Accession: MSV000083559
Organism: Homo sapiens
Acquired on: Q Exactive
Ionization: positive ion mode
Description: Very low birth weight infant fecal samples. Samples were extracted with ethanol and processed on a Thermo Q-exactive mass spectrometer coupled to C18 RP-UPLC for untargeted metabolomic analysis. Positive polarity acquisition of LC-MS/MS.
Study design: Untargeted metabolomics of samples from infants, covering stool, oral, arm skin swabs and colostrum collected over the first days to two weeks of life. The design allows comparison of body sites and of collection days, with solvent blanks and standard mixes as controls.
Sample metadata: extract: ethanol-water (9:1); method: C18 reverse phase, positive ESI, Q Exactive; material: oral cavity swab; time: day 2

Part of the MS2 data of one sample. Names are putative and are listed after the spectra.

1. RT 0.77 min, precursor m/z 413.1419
[140.0683 2; 185.0421 4 [C6H10NaO5+]; 189.0525 5 [C9H10NaO3+]; 190.0556 1; 235.0580 1; 250.0812 10 [C11H15NaO5+•]; 251.0887 16 [C11H16NaO5+]; 252.0923 2; 383.1312 1 [C16H24NaO9+ loss of CH2O]; 413.1421 100 [precursor]]
2. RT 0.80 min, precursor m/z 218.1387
[69.0703 8 [C5H9+]; 71.0494 2; 73.0288 1; 81.0701 2; 85.0285 2; 87.0442 10 [C4H7O2+]; 93.0701 2; 95.0491 3; 95.0855 1; 97.0651 2; 98.0965 14 [C6H12N+]; 99.0440 3; 101.0599 1; 104.0706 15 [C4H10NO2+]; 109.0649 1; 111.0806 4 [C7H11O+]; 113.0598 1; 116.1069 2; 121.0648 1; 123.0806 1; 127.0754 1; 135.0807 1; 141.0548 1; 144.1021 6 [C7H14NO2+ loss of C3H6O2]; 153.0911 1; 155.0704 2; 158.0811 2; 171.0331 2; 172.1334 100 [C9H18NO2+ loss of CH2O2]; 173.1369 11; 181.0860 1; 183.0659 2; 183.1018 2; 189.0436 7; 207.0541 2; 218.1388 5 [precursor]]
3. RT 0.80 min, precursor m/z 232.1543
[71.0495 13 [C4H7O+]; 81.0703 7 [C6H9+]; 83.0494 7 [C5H7O+]; 85.0286 15 [C4H5O2+]; 86.0602 5; 87.0442 11 [C4H7O2+]; 93.0700 9 [C7H9+]; 95.0489 9 [C6H7O+]; 95.0857 6 [C7H11+]; 97.0649 18 [C6H9O+]; 99.0441 100 [C5H7O2+]; 109.0650 11 [C7H9O+]; 111.0442 6 [C6H7O2+]; 113.0599 4 [C6H9O2+]; 123.0805 9; 125.0598 12 [C7H9O2+]; 127.0394 6 [C6H7O3+]; 127.0757 5 [C7H11O2+]; 135.0806 4 [C9H11O+ loss of C2H11NO3]; 137.0598 32 [C8H9O2+ loss of C3H13NO2]; 139.0754 5 [C8H11O2+ loss of C3H11NO2]; 141.0915 7 [C8H13O2+ loss of C3H9NO2]; 151.0757 13 [C9H11O2+ loss of C2H11NO2]; 153.0914 6 [C9H13O2+ loss of C2H9NO2]; 155.0703 21 [C8H11O3+ loss of C3H11NO]; 155.1068 4 [C9H15O2+ loss of C2H7NO2]; 167.0703 15; 169.0863 6 [C9H13O3+ loss of C2H9NO]; 179.0703 23; 185.0806 9; 195.1019 4; 197.0809 57; 197.1183 4 [C11H17O3+ loss of H2O + NH3]; 198.0838 7; 215.0916 28; 232.1529 9 [precursor]]
4. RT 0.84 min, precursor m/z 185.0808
[55.0183 2; 69.0338 1; 69.0702 2; 70.0654 1; 71.0495 1; 79.0544 3; 81.0700 3; 85.0648 3; 93.0699 4 [C7H9+ loss of C2H4O4]; 95.0492 2; 95.0855 2; 97.0648 12 [C6H9O+ loss of C3H4O3]; 99.0441 2; 107.0491 1; 107.0856 2; 109.0648 3; 111.0441 1; 111.0804 14 [C7H11O+ loss of C2H2O3]; 112.0837 1; 121.0648 14 [C8H9O+ loss of CH2O2 + H2O]; 122.0681 1; 123.0806 2; 125.0598 100 [C7H9O2+ loss of C2H4O2]; 125.0955 1; 126.0631 9; 139.0754 18 [C8H11O2+ loss of CH2O2]; 140.0790 2; 143.0339 2; 149.0598 10 [C9H9O2+ loss of 2 H2O]; 149.0963 1; 153.0183 2; 158.0448 2; 167.0704 13 [C9H11O3+ loss of H2O]; 167.1067 2; 168.0744 1; 185.0812 3 [precursor]]
5. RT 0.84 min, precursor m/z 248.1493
[62.9822 17; 81.0701 37 [C6H9+]; 85.0650 43 [C5H9O+]; 89.0234 17 [C3H5O3+]; 93.0699 27 [C7H9+]; 95.0491 27 [C6H7O+]; 95.0854 24 [C7H11+]; 97.0649 22 [C6H9O+]; 99.0443 25 [C5H7O2+]; 102.0551 27; 107.0857 24 [C8H11+]; 109.0647 57 [C7H9O+]; 111.0808 17 [C7H11O+]; 121.1013 28 [C9H13+]; 123.0806 18; 125.0599 39 [C7H9O2+]; 125.0961 18 [C8H13O+]; 127.0755 19 [C7H11O2+]; 135.0804 32 [C9H11O+]; 137.0598 88 [C8H9O2+]; 138.0636 10; 149.0962 35 [C10H13O+ loss of CH9NO4]; 151.0754 9 [C9H11O2+ loss of C2H11NO3]; 153.0307 9; 153.0912 62 [C9H13O2+ loss of C2H9NO3]; 155.0704 33 [C8H11O3+ loss of C3H11NO2]; 165.0914 26 [C10H13O2+ loss of CH9NO3]; 167.1071 81 [C10H15O2+ loss of CH7NO3]; 169.0858 10 [C9H13O3+ loss of C2H9NO2]; 173.0815 10 [C8H13O4+ loss of C3H9NO]; 175.0760 10; 177.0907 28 [C11H13O2+ loss of H9NO3]; 185.1172 23 [C10H17O3+ loss of CH5NO2]; 195.1014 100 [C11H15O3+ loss of 2 H2O + NH3]; 207.0634 11; 213.1122 70 [C11H17O4+ loss of H2O + NH3]]
6. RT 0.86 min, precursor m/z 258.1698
[57.0704 2 [C4H9+]; 58.0657 90 [C3H8N+]; 59.0691 3; 70.0655 2; 81.0701 10 [C6H9+]; 83.0493 2; 84.0810 6 [C5H10N+]; 91.0543 7; 93.0699 2; 95.0492 3; 95.0857 3 [C7H11+]; 97.0648 2; 99.0439 3 [C5H7O2+]; 109.0653 3; 111.0440 2 [C6H7O2+]; 121.0651 5; 123.0804 2; 123.1169 29 [C9H15+]; 124.1203 3; 125.0597 2; 125.0960 2; 130.0650 2; 140.0684 5; 140.1436 5 [C9H18N+]; 146.0601 5; 151.0754 2; 153.0910 2; 158.0601 3; 171.1129 7; 179.1066 2; 185.0709 5; 213.0658 5; 215.0815 2; 223.0965 2; 231.0803 2; 258.1699 100 [precursor]]
7. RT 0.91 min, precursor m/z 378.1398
[69.0338 2; 85.0285 12 [C4H5O2+]; 91.0389 1; 95.0492 7 [C6H7O+]; 97.0285 3; 123.0441 15 [C7H7O2+]; 124.0476 1; 127.0390 3; 140.0469 50 [C7H8O3+•]; 141.0502 4; 145.0496 4; 155.0704 71 [C8H11O3+]; 156.0738 6; 167.0338 2; 173.0810 2; 180.0867 6 [C6H14NO5+]; 181.0496 10 [C9H9O4+]; 182.0529 1; 199.0602 100 [C9H11O5+]; 200.0635 11]
8. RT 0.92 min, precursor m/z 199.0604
[67.0546 2; 71.0495 2; 74.0967 2; 79.0545 2; 81.0700 2; 85.0286 2; 93.0700 4; 95.0492 39 [C6H7O+]; 96.0525 3; 97.0649 1 [C6H9O+]; 99.0805 11; 107.0856 4; 109.0649 7; 111.0805 5; 117.0700 2; 123.0442 18 [C7H7O2+ loss of C2H4O3]; 124.0476 2; 125.0233 2 [C6H5O3+ loss of C3H6O2]; 125.0961 2; 127.0755 6; 135.0805 5; 139.0391 1 [C7H7O3+ loss of C2H4O2]; 139.0756 3; 140.0470 100 [C7H8O3+•]; 141.0500 8; 153.0911 11; 154.0846 2; 155.0704 24 [C8H11O3+ loss of CO2]; 156.0737 2; 162.0803 2; 163.0755 2; 167.0340 2 [C8H7O4+ loss of CH4O]; 171.0859 7; 181.0497 6 [C9H9O4+ loss of H2O]; 181.0858 4; 199.0629 5]

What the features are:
1 (413.1419): Ion C17H26NaO10+, likely [M+Na]+ of C17H26O10; structure open.
Ranked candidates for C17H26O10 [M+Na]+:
COc1cc(CC(O)CO)cc(OC)c1OC1OC(CO)C(O)C(O)C1O, p=0.48
not listed, p=0.52
2 (218.1387): Ion formula C10H20NO4+; adduct and structure open. Likely class: Carboxylic acids and derivatives. (p = 1.00)
3 (232.1543): Ion C11H22NO4+, likely [M+NH4]+ of C11H18O4; structure open.
4 (185.0808): Ion formula C9H13O4+; adduct and structure open. (p = 1.00)
5 (248.1493): Ion formula C11H22NO5+; adduct and structure open.
6 (258.1698): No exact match. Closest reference: 2,2,6,6-Tetramethyl-4-piperidinyl methacrylate, C=C(C)C(=O)OC1CC(C)(C)NC(C)(C)C1 ([M+H]+ 226.1802), shifted by +31.9898 (+O2). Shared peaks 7, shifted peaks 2. Likely C13H23NO4, observed as [M+H]+. The formula is firmer than the structure.
7 (378.1398): [M+NH4]+ of C15H20O10: Glucosyringic acid, COc1cc(C(=O)O)cc(OC)c1OC1OC(CO)C(O)C(O)C1O, or an isomer much like it. Likely class: Tannins. (p = 0.94).
Ranked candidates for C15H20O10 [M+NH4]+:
Glucosyringic acid, COc1cc(C(=O)O)cc(OC)c1OC1OC(CO)C(O)C(O)C1O, p=0.40
Benzoic acid + 1O, 2MeO, O-Hex, COc1cc(C(=O)OC2OC(CO)C(O)C(O)C2O)cc(OC)c1O, p=0.12
not listed, p=0.48
8 (199.0604): Level 3: C9H10O5 | [M+H]+ | Syringic acid or isomer | COc1cc(C(=O)O)cc(OC)c1O. Belongs to Benzenoids > Benzene and substituted derivatives. Co-elutes with 7, which gives this ion as a fragment: possibly formed in the source.
